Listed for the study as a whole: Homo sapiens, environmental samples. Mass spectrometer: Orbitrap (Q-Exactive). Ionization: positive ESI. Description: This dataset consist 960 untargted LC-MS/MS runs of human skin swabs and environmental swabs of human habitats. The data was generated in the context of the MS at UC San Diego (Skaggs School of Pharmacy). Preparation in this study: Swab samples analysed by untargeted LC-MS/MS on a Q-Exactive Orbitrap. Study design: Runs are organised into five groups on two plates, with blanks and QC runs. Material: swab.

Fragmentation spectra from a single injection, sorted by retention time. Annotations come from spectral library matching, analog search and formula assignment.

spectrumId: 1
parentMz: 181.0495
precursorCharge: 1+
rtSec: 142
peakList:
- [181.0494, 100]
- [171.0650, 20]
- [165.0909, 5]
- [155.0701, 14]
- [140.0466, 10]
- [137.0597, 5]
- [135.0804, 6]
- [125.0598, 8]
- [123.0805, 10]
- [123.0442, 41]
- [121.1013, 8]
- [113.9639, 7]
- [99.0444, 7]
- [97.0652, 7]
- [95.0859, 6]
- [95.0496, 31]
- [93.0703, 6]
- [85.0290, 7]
The ion is C9H9O4+. May be an in-source fragment.
Peak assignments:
  85.0290 C4H5O2+ loss of C5H4O2
  93.0703 C7H9+ loss of C2O4
  95.0496 C6H7O+ loss of C3H2O3
  97.0652 C6H9O+ loss of C3O3
  99.0444 C5H7O2+ loss of C4H2O2
  123.0442 C7H7O2+ loss of C2H2O2
  125.0598 C7H9O2+ loss of C2O2
  137.0597 C8H9O2+ loss of CO2
  140.0466 C7H8O3+•
  181.0494 C9H9O4+ (precursor)

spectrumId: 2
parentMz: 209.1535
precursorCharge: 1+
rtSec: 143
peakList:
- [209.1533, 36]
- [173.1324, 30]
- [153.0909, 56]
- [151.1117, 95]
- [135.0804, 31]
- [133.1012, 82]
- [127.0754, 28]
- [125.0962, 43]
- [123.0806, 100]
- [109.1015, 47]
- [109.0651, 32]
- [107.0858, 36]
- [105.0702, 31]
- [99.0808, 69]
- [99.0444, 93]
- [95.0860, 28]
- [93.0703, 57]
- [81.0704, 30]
The ion is C13H21O2+.
Peak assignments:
  81.0704 C6H9+
  93.0703 C7H9+
  95.0860 C7H11+
  99.0444 C5H7O2+
  99.0808 C6H11O+
  105.0702 C8H9+
  107.0858 C8H11+
  109.0651 C7H9O+
  109.1015 C8H13+
  125.0962 C8H13O+ loss of C5H8O
  127.0754 C7H11O2+ loss of C6H10
  133.1012 C10H13+ loss of C3H8O2
  135.0804 C9H11O+ loss of C4H10O
  151.1117 C10H15O+ loss of C3H6O
  153.0909 C9H13O2+ loss of C4H8
  173.1324 C13H17+ loss of 2 H2O
  209.1533 C13H21O2+ (precursor)

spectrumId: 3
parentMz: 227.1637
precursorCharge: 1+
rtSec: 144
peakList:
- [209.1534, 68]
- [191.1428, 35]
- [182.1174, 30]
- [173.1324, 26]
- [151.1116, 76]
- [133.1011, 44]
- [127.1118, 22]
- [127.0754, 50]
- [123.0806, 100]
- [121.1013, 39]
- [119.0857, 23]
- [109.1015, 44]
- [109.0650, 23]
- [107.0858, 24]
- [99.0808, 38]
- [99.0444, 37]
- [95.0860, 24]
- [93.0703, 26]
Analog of 7-methylidene-10-oxo-4-propan-2-ylundec-5-enoic acid (C=C(C=CC(CCC(=O)O)C(C)C)CCC(C)=O); mass difference -26.0157, -C2H2. 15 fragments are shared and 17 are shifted. Likely C13H22O3, observed as [M+H]+. The link is tentative.
Peak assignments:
  93.0703 C7H9+
  95.0860 C7H11+
  99.0444 C5H7O2+
  107.0858 C8H11+
  109.0650 C7H9O+
  109.1015 C8H13+
  119.0857 C9H11+
  121.1013 C9H13+
  127.0754 C7H11O2+
  127.1118 C8H15O+
  133.1011 C10H13+ loss of C3H10O3
  151.1116 C10H15O+ loss of C3H8O2
  173.1324 C13H17+ loss of 3 H2O
  191.1428 C13H19O+ loss of 2 H2O
  209.1534 C13H21O2+ loss of H2O

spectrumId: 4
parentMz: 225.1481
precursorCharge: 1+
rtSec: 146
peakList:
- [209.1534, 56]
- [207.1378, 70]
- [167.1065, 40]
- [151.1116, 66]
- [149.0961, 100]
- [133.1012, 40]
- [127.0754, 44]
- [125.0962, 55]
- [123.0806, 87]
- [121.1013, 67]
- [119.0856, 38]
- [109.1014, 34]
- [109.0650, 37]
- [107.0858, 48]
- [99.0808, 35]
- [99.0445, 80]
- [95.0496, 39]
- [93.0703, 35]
The ion is C13H21O3+.
Peak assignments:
  93.0703 C7H9+
  95.0496 C6H7O+
  99.0445 C5H7O2+
  99.0808 C6H11O+
  107.0858 C8H11+
  109.0650 C7H9O+
  109.1014 C8H13+
  119.0856 C9H11+
  121.1013 C9H13+
  125.0962 C8H13O+
  127.0754 C7H11O2+ loss of C6H10O
  133.1012 C10H13+ loss of C3H8O3
  149.0961 C10H13O+ loss of C3H8O2
  151.1116 C10H15O+ loss of C3H6O2
  167.1065 C10H15O2+ loss of C3H6O
  207.1378 C13H19O2+ loss of H2O

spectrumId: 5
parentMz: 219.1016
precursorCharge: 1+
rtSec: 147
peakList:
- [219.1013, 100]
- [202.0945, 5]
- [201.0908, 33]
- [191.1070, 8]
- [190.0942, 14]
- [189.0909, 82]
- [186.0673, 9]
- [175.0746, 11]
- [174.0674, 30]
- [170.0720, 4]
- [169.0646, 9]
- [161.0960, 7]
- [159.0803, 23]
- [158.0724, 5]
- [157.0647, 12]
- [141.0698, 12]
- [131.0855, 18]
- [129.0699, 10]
The ion is C13H15O3+.
Peak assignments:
  129.0699 C10H9+ loss of C3H6O3
  131.0855 C10H11+ loss of C3H4O3
  141.0698 C11H9+ loss of C2H6O3
  157.0647 C11H9O+ loss of C2H6O2
  159.0803 C11H11O+ loss of C2H4O2
  161.0960 C11H13O+ loss of C2H2O2
  169.0646 C12H9O+ loss of CH6O2
  174.0674 C11H10O2+•
  175.0746 C11H11O2+ loss of C2H4O
  186.0673 C12H10O2+•
  189.0909 C12H13O2+ loss of CH2O
  191.1070 C12H15O2+ loss of CO
  201.0908 C13H13O2+ loss of H2O
  219.1013 C13H15O3+ (precursor)

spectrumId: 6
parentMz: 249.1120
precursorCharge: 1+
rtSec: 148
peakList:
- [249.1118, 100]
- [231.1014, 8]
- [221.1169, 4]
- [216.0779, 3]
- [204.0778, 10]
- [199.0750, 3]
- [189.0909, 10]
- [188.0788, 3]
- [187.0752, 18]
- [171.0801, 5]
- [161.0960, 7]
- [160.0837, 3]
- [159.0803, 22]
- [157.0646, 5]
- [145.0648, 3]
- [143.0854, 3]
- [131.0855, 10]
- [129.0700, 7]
The ion is C14H17O4+.
Peak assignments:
  129.0700 C10H9+
  131.0855 C10H11+
  143.0854 C11H11+
  145.0648 C10H9O+
  157.0646 C11H9O+ loss of C3H8O3
  159.0803 C11H11O+ loss of C3H6O3
  161.0960 C11H13O+ loss of C3H4O3
  171.0801 C12H11O+ loss of C2H6O3
  187.0752 C12H11O2+ loss of C2H6O2
  189.0909 C12H13O2+ loss of C2H4O2
  199.0750 C13H11O2+ loss of CH6O2
  204.0778 C12H12O3+•
  216.0779 C13H12O3+•
  221.1169 C13H17O3+ loss of CO
  231.1014 C14H15O3+ loss of H2O
  249.1118 C14H17O4+ (precursor)

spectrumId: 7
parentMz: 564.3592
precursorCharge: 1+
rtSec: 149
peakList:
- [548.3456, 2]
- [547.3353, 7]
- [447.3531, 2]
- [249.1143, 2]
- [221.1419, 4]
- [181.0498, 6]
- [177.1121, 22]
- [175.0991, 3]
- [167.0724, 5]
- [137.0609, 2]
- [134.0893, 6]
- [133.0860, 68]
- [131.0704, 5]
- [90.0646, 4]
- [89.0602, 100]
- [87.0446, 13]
[M+NH4]+, C24H50O13, C(COCCOCCOCCOCCOCCOCCOCCOCCO)OCCOCCOCCO, dodecaethylene glycol [level 2].
Peak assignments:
  87.0446 C4H7O2+
  89.0602 C4H9O2+ (*CCOCCO)
  131.0704 C6H11O3+
  133.0860 C6H13O3+ (*CCOCCOCCO)
  177.1121 C8H17O4+ (*CCOCCOCCOCCO)

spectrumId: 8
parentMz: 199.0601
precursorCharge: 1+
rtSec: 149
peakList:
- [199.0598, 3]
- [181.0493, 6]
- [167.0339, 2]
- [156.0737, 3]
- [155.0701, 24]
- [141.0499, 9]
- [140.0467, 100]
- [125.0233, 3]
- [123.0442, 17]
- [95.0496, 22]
C9H10O5, seen as [M+H]+. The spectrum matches Syringic acid, O(C)c1cc(C(=O)O)cc(OC)c1O (MSI level 2).
Peak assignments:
  95.0496 C6H7O+
  123.0442 C7H7O2+ loss of C2H4O3
  125.0233 C6H5O3+ loss of C3H6O2
  140.0467 C7H8O3+•
  155.0701 C8H11O3+ loss of CO2
  167.0339 C8H7O4+ loss of CH4O
  181.0493 C9H9O4+ loss of H2O
  199.0598 C9H11O5+ (precursor)

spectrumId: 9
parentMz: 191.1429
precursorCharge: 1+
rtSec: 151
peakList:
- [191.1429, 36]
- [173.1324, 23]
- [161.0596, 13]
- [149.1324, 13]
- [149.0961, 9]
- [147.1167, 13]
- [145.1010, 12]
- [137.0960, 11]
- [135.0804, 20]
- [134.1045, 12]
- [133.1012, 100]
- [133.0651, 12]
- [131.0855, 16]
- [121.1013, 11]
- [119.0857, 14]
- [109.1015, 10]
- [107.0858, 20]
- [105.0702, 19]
The ion is C13H19O+.
Peak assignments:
  105.0702 C8H9+ loss of C5H10O
  107.0858 C8H11+ loss of C5H8O
  109.1015 C8H13+ loss of C5H6O
  119.0857 C9H11+ loss of C4H8O
  121.1013 C9H13+ loss of C4H6O
  131.0855 C10H11+ loss of C3H8O
  133.0651 C9H9O+ loss of C4H10
  133.1012 C10H13+ loss of C3H6O
  135.0804 C9H11O+ loss of C4H8
  137.0960 C9H13O+ loss of C4H6
  145.1010 C11H13+ loss of C2H6O
  147.1167 C11H15+ loss of C2H4O
  149.0961 C10H13O+ loss of C3H6
  149.1324 C11H17+ loss of C2H2O
  173.1324 C13H17+ loss of H2O
  191.1429 C13H19O+ (precursor)

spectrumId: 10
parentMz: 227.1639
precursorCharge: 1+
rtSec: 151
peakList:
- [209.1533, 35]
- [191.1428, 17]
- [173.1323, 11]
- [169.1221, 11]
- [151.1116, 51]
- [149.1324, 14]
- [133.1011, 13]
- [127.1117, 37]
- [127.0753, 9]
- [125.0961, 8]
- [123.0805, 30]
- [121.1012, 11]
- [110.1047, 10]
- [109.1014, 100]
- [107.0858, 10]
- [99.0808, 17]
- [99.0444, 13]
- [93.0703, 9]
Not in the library, but it fragments like 7-methylidene-10-oxo-4-propan-2-ylundec-5-enoic acid (C=C(C=CC(CCC(=O)O)C(C)C)CCC(C)=O) offset by -26.0157 = -C2H2. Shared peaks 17, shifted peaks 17. Likely C13H22O3, observed as [M+H]+. The formula is firmer than the structure.
Peak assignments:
  93.0703 C7H9+
  99.0444 C5H7O2+
  107.0858 C8H11+
  109.1014 C8H13+
  121.1012 C9H13+
  127.0753 C7H11O2+
  127.1117 C8H15O+
  133.1011 C10H13+ loss of C3H10O3
  149.1324 C11H17+ loss of C2H6O3
  151.1116 C10H15O+ loss of C3H8O2
  169.1221 C10H17O2+ loss of C3H6O
  173.1323 C13H17+ loss of 3 H2O
  191.1428 C13H19O+ loss of 2 H2O
  209.1533 C13H21O2+ loss of H2O

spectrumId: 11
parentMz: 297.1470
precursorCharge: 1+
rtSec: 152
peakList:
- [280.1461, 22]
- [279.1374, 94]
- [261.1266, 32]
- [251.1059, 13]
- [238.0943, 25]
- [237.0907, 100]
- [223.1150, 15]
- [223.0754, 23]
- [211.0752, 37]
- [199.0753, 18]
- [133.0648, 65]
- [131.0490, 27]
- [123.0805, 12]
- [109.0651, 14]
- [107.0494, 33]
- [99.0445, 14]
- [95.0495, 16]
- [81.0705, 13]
C19H21O3+; most likely C19H20O3 as [M+H]+. No structure assigned.
Peak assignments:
  81.0705 C6H9+
  95.0495 C6H7O+
  99.0445 C5H7O2+
  107.0494 C7H7O+
  109.0651 C7H9O+
  131.0490 C9H7O+
  133.0648 C9H9O+
  199.0753 C13H11O2+ loss of C6H10O
  211.0752 C14H11O2+ loss of C5H10O
  223.0754 C15H11O2+ loss of C4H10O
  237.0907 C16H13O2+ loss of C3H8O
  251.1059 C17H15O2+ loss of C2H6O
  261.1266 C19H17O+ loss of 2 H2O
  279.1374 C19H19O2+ loss of H2O
  280.1461 C19H20O2+•

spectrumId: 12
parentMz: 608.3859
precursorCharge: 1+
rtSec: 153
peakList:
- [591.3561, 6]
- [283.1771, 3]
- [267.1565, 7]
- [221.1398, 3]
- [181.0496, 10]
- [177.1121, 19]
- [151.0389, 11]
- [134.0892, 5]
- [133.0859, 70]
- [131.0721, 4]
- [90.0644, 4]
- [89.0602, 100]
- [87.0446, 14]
Level 3: C26H54O14 | [M+NH4]+ | HO-PEG13-OH or isomer | C(COCCOCCOCCOCCOCCOCCOCCO)OCCOCCOCCOCCOCCO.
Peak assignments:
  87.0446 C4H7O2+
  89.0602 C4H9O2+
  133.0859 C6H13O3+
  177.1121 C8H17O4+

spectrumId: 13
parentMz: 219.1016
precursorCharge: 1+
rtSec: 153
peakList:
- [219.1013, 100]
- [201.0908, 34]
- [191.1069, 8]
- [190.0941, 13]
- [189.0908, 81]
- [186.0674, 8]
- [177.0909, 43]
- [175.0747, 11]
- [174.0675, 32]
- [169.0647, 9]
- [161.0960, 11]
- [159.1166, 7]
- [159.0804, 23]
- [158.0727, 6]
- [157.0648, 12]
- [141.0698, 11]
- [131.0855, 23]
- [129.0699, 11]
The ion is C13H15O3+.
Peak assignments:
  129.0699 C10H9+ loss of C3H6O3
  131.0855 C10H11+ loss of C3H4O3
  141.0698 C11H9+ loss of C2H6O3
  157.0648 C11H9O+ loss of C2H6O2
  159.0804 C11H11O+ loss of C2H4O2
  161.0960 C11H13O+ loss of C2H2O2
  169.0647 C12H9O+ loss of CH6O2
  174.0675 C11H10O2+•
  175.0747 C11H11O2+ loss of C2H4O
  177.0909 C11H13O2+ loss of C2H2O
  186.0674 C12H10O2+•
  189.0908 C12H13O2+ loss of CH2O
  191.1069 C12H15O2+ loss of CO
  201.0908 C13H13O2+ loss of H2O
  219.1013 C13H15O3+ (precursor)

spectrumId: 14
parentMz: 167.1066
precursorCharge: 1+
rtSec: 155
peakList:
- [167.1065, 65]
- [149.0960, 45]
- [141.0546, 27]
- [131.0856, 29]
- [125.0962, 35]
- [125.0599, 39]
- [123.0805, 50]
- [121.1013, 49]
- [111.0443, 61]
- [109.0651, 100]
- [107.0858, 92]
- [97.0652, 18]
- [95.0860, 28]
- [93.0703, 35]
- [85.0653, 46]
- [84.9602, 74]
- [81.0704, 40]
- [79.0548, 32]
The ion is C10H15O2+.
Peak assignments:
  79.0548 C6H7+ loss of C4H8O2
  81.0704 C6H9+ loss of C4H6O2
  85.0653 C5H9O+ loss of C5H6O
  93.0703 C7H9+ loss of C3H6O2
  95.0860 C7H11+ loss of C3H4O2
  97.0652 C6H9O+ loss of C4H6O
  107.0858 C8H11+ loss of C2H4O2
  109.0651 C7H9O+ loss of C3H6O
  111.0443 C6H7O2+ loss of C4H8
  121.1013 C9H13+ loss of CH2O2
  125.0599 C7H9O2+ loss of C3H6
  125.0962 C8H13O+ loss of C2H2O
  131.0856 C10H11+ loss of 2 H2O
  149.0960 C10H13O+ loss of H2O
  167.1065 C10H15O2+ (precursor)

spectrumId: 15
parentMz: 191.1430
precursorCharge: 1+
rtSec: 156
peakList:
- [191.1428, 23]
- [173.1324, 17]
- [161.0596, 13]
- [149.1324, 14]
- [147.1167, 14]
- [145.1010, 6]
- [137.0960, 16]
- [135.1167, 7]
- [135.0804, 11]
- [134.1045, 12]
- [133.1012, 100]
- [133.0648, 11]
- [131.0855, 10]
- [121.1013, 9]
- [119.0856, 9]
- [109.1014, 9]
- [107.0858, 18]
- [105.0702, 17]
The ion is C13H19O+.
Peak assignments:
  105.0702 C8H9+ loss of C5H10O
  107.0858 C8H11+ loss of C5H8O
  109.1014 C8H13+ loss of C5H6O
  119.0856 C9H11+ loss of C4H8O
  121.1013 C9H13+ loss of C4H6O
  131.0855 C10H11+ loss of C3H8O
  133.0648 C9H9O+ loss of C4H10
  133.1012 C10H13+ loss of C3H6O
  135.0804 C9H11O+ loss of C4H8
  135.1167 C10H15+ loss of C3H4O
  137.0960 C9H13O+ loss of C4H6
  145.1010 C11H13+ loss of C2H6O
  147.1167 C11H15+ loss of C2H4O
  149.1324 C11H17+ loss of C2H2O
  173.1324 C13H17+ loss of H2O
  191.1428 C13H19O+ (precursor)

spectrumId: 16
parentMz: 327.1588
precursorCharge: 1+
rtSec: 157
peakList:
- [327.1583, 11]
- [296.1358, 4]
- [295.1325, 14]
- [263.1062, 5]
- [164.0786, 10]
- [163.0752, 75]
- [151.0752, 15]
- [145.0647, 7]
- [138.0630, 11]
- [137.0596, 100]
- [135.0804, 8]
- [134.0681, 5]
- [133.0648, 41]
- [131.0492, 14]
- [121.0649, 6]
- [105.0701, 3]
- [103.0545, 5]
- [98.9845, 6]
The ion is C20H23O4+.
Peak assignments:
  103.0545 C8H7+
  121.0649 C8H9O+
  131.0492 C9H7O+
  133.0648 C9H9O+
  135.0804 C9H11O+
  137.0596 C8H9O2+
  145.0647 C10H9O+
  151.0752 C9H11O2+
  163.0752 C10H11O2+
  263.1062 C18H15O2+ loss of C2H8O2
  295.1325 C19H19O3+ loss of CH4O
  327.1583 C20H23O4+ (precursor)

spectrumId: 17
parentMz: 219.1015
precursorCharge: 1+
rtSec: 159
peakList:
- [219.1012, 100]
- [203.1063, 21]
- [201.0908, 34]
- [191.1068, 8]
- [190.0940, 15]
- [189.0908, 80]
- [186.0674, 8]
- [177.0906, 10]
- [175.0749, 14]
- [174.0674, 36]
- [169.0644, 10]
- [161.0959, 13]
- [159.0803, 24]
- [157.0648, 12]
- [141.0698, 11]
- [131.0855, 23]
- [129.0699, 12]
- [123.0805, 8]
The ion is C13H15O3+.
Peak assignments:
  129.0699 C10H9+ loss of C3H6O3
  131.0855 C10H11+ loss of C3H4O3
  141.0698 C11H9+ loss of C2H6O3
  157.0648 C11H9O+ loss of C2H6O2
  159.0803 C11H11O+ loss of C2H4O2
  161.0959 C11H13O+ loss of C2H2O2
  169.0644 C12H9O+ loss of CH6O2
  174.0674 C11H10O2+•
  175.0749 C11H11O2+ loss of C2H4O
  177.0906 C11H13O2+ loss of C2H2O
  186.0674 C12H10O2+•
  189.0908 C12H13O2+ loss of CH2O
  191.1068 C12H15O2+ loss of CO
  201.0908 C13H13O2+ loss of H2O
  219.1012 C13H15O3+ (precursor)

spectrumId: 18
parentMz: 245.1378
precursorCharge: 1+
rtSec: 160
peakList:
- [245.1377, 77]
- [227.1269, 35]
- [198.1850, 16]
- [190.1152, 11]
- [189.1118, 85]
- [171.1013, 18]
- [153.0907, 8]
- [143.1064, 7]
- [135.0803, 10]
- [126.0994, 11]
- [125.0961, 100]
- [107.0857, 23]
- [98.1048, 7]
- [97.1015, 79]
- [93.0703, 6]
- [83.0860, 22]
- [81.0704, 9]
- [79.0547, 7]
The ion is C12H21O5+.
Peak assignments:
  79.0547 C6H7+
  81.0704 C6H9+
  83.0860 C6H11+
  93.0703 C7H9+
  97.1015 C7H13+
  107.0857 C8H11+
  125.0961 C8H13O+
  135.0803 C9H11O+
  143.1064 C8H15O2+
  153.0907 C9H13O2+ loss of C3H8O3
  171.1013 C9H15O3+ loss of C3H6O2
  189.1118 C9H17O4+ loss of C3H4O
  245.1377 C12H21O5+ (precursor)

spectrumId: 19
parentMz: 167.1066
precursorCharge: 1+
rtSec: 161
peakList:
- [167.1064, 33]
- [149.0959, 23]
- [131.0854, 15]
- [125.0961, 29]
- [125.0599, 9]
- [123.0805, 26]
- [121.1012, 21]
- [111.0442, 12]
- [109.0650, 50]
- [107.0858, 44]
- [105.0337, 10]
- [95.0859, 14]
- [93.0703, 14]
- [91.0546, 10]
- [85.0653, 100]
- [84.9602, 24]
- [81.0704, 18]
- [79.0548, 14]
The ion is C10H15O2+.
Peak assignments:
  79.0548 C6H7+ loss of C4H8O2
  81.0704 C6H9+ loss of C4H6O2
  85.0653 C5H9O+ loss of C5H6O
  91.0546 C7H7+ loss of C3H8O2
  93.0703 C7H9+ loss of C3H6O2
  95.0859 C7H11+ loss of C3H4O2
  105.0337 C7H5O+ loss of C3H10O
  107.0858 C8H11+ loss of C2H4O2
  109.0650 C7H9O+ loss of C3H6O
  111.0442 C6H7O2+ loss of C4H8
  121.1012 C9H13+ loss of CH2O2
  125.0599 C7H9O2+ loss of C3H6
  125.0961 C8H13O+ loss of C2H2O
  131.0854 C10H11+ loss of 2 H2O
  149.0959 C10H13O+ loss of H2O
  167.1064 C10H15O2+ (precursor)

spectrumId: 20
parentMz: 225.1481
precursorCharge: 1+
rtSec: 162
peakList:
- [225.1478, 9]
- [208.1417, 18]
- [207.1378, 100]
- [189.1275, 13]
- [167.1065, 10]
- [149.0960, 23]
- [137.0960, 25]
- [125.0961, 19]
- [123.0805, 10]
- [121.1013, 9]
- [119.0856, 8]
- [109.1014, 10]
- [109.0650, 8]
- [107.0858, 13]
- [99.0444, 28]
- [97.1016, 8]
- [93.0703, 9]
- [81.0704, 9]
C13H21O3+; most likely C13H20O3 as [M+H]+. No structure assigned.
Peak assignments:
  81.0704 C6H9+
  93.0703 C7H9+
  97.1016 C7H13+
  99.0444 C5H7O2+
  107.0858 C8H11+
  109.0650 C7H9O+
  109.1014 C8H13+
  119.0856 C9H11+
  121.1013 C9H13+
  125.0961 C8H13O+
  137.0960 C9H13O+ loss of C4H8O2
  149.0960 C10H13O+ loss of C3H8O2
  167.1065 C10H15O2+ loss of C3H6O
  189.1275 C13H17O+ loss of 2 H2O
  207.1378 C13H19O2+ loss of H2O
  225.1478 C13H21O3+ (precursor)

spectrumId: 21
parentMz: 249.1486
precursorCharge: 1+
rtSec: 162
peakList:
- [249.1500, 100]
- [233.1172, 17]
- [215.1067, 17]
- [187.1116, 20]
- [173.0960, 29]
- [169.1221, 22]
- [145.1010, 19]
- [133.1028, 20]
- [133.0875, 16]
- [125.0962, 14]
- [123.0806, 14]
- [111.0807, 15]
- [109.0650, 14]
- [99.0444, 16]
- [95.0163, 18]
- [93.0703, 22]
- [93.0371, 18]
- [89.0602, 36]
C15H21O3+; most likely C15H20O3 as [M+H]+. No structure assigned.
Peak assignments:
  93.0703 C7H9+
  99.0444 C5H7O2+
  109.0650 C7H9O+
  111.0807 C7H11O+
  125.0962 C8H13O+
  145.1010 C11H13+
  169.1221 C10H17O2+ loss of C5H4O
  173.0960 C12H13O+ loss of C3H8O2
  187.1116 C13H15O+ loss of C2H6O2
  215.1067 C14H15O2+ loss of CH6O
  233.1172 C14H17O3+ loss of CH4
  249.1500 C15H21O3+ (precursor)

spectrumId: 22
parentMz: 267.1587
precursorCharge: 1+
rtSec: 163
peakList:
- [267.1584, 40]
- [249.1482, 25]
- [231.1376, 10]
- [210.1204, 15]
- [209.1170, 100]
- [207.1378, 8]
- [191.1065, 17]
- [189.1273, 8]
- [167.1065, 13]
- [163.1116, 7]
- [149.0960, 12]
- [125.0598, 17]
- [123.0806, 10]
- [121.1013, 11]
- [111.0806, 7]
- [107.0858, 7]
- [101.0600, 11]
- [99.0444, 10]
The ion is C15H23O4+.
Peak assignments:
  99.0444 C5H7O2+
  101.0600 C5H9O2+
  107.0858 C8H11+
  111.0806 C7H11O+
  121.1013 C9H13+
  125.0598 C7H9O2+
  149.0960 C10H13O+
  163.1116 C11H15O+
  167.1065 C10H15O2+
  189.1273 C13H17O+ loss of C2H6O3
  191.1065 C12H15O2+ loss of C3H8O2
  207.1378 C13H19O2+ loss of C2H4O2
  209.1170 C12H17O3+ loss of C3H6O
  231.1376 C15H19O2+ loss of 2 H2O
  249.1482 C15H21O3+ loss of H2O
  267.1584 C15H23O4+ (precursor)

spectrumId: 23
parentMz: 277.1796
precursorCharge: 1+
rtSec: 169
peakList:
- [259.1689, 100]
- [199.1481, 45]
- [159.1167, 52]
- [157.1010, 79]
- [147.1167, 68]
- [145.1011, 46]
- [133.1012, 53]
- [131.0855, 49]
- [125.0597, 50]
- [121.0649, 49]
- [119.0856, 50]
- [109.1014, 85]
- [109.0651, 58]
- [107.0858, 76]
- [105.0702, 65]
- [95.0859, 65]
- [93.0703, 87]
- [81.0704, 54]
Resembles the [M+H]+ spectrum of 8-[3-oxo-2-[(E)-pent-2-enyl]cyclopenten-1-yl]octanoic acid (CCC=CCC1=C(CCCCCCCC(=O)O)CCC1=O, m/z 293.2111); the precursor differs by -CH4. (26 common, 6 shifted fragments) So [M+H]+ of C17H24O3. The link is tentative.
Peak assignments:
  81.0704 C6H9+
  93.0703 C7H9+
  95.0859 C7H11+
  105.0702 C8H9+
  107.0858 C8H11+
  109.0651 C7H9O+
  109.1014 C8H13+
  119.0856 C9H11+
  121.0649 C8H9O+
  131.0855 C10H11+
  133.1012 C10H13+
  145.1011 C11H13+
  147.1167 C11H15+
  157.1010 C12H13+
  159.1167 C12H15+
  259.1689 C17H23O2+ loss of H2O

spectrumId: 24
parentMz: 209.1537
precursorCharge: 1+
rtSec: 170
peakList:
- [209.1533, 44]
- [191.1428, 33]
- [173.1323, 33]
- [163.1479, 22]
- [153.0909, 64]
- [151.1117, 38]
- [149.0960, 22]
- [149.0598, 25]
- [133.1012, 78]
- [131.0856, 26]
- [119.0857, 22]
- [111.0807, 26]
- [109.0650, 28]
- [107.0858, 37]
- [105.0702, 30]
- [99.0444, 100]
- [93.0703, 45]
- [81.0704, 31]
The ion is C13H21O2+.
Peak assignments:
  81.0704 C6H9+
  93.0703 C7H9+
  99.0444 C5H7O2+
  105.0702 C8H9+
  107.0858 C8H11+
  109.0650 C7H9O+
  111.0807 C7H11O+ loss of C6H10O
  119.0857 C9H11+ loss of C4H10O2
  131.0856 C10H11+ loss of C3H10O2
  133.1012 C10H13+ loss of C3H8O2
  149.0960 C10H13O+ loss of C3H8O
  151.1117 C10H15O+ loss of C3H6O
  153.0909 C9H13O2+ loss of C4H8
  163.1479 C12H19+ loss of CH2O2
  173.1323 C13H17+ loss of 2 H2O
  191.1428 C13H19O+ loss of H2O
  209.1533 C13H21O2+ (precursor)

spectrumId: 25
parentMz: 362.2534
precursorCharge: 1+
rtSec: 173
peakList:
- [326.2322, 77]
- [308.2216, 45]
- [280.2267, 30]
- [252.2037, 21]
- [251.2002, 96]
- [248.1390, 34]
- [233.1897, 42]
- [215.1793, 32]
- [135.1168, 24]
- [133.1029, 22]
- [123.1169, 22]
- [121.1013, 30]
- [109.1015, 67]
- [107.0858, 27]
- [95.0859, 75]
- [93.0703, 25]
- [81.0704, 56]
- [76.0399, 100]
C18H36NO6+; most likely C18H35NO6 as [M+H]+. No structure assigned.
Peak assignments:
  76.0399 C2H6NO2+
  81.0704 C6H9+
  93.0703 C7H9+
  95.0859 C7H11+
  107.0858 C8H11+
  109.1015 C8H13+
  121.1013 C9H13+
  123.1169 C9H15+
  135.1168 C10H15+
  215.1793 C16H23+
  233.1897 C16H25O+
  251.2002 C16H27O2+
  280.2267 C17H30NO2+ loss of CH6O4
  308.2216 C18H30NO3+ loss of 3 H2O
  326.2322 C18H32NO4+ loss of 2 H2O
Structure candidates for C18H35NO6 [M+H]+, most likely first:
  O=C(O)CNC(=O)CCCCCCCC(O)C(O)CCCCCCO (in silico) (16%)
  something else (84%)

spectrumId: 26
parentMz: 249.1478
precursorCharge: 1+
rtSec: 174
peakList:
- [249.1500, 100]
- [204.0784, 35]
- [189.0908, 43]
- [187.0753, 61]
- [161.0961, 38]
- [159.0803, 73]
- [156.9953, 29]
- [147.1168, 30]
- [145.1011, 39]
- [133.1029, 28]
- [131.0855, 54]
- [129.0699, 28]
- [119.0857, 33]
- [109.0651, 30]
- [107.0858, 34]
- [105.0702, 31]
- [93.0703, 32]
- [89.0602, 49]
The ion is C15H21O3+.
Peak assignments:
  93.0703 C7H9+
  105.0702 C8H9+
  107.0858 C8H11+
  109.0651 C7H9O+
  119.0857 C9H11+
  129.0699 C10H9+
  131.0855 C10H11+
  145.1011 C11H13+
  147.1168 C11H15+
  159.0803 C11H11O+ loss of C4H10O2
  161.0961 C11H13O+ loss of C4H8O2
  187.0753 C12H11O2+ loss of C3H10O
  189.0908 C12H13O2+ loss of C3H8O
  249.1500 C15H21O3+ (precursor)

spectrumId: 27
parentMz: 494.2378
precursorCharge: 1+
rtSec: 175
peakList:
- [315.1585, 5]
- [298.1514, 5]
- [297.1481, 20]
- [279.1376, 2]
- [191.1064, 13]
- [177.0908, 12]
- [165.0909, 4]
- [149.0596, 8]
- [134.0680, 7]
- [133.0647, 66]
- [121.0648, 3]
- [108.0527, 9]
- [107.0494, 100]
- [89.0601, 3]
Putatively 1,7-bis(4-hydroxyphenyl)-5-[(2R,3R,4S,5S,6R)-3,4,5-trihydroxy-6-(hydroxymethyl)oxan-2-yl]oxyheptan-3-one (C25H32O9, [M+NH4]+): c1cc(O)ccc1CCC(CC(=O)CCc1ccc(O)cc1)OC1OC(CO)C(O)C(O)C1O Isomers are not excluded. (Diarylheptanoids).
Peak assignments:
  107.0494 C7H7O+
  121.0648 C8H9O+
  133.0647 C9H9O+
  149.0596 C9H9O2+
  165.0909 C10H13O2+
  177.0908 C11H13O2+
  191.1064 C12H15O2+
  297.1481 C19H21O3+
  315.1585 C19H23O4+

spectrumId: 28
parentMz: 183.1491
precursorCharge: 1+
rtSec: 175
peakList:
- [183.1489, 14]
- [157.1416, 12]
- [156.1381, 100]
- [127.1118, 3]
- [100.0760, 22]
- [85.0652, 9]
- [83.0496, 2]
The ion is C10H19N2O+.
Peak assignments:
  85.0652 C5H9O+ loss of C5H10N2
  100.0760 C5H10NO+ loss of C5H9N
  156.1381 C9H18NO+ loss of HCN
  183.1489 C10H19N2O+ (precursor)

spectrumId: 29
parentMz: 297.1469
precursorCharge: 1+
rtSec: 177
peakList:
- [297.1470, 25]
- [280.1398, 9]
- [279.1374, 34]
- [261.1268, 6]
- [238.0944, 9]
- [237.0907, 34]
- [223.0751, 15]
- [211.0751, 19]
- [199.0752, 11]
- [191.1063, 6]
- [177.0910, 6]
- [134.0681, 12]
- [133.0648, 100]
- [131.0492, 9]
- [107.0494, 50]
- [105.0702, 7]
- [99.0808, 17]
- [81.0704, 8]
The ion is C19H21O3+.
Peak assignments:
  81.0704 C6H9+
  99.0808 C6H11O+
  105.0702 C8H9+
  107.0494 C7H7O+
  131.0492 C9H7O+
  133.0648 C9H9O+
  177.0910 C11H13O2+
  191.1063 C12H15O2+
  199.0752 C13H11O2+ loss of C6H10O
  211.0751 C14H11O2+ loss of C5H10O
  223.0751 C15H11O2+ loss of C4H10O
  237.0907 C16H13O2+ loss of C3H8O
  261.1268 C19H17O+ loss of 2 H2O
  279.1374 C19H19O2+ loss of H2O
  297.1470 C19H21O3+ (precursor)
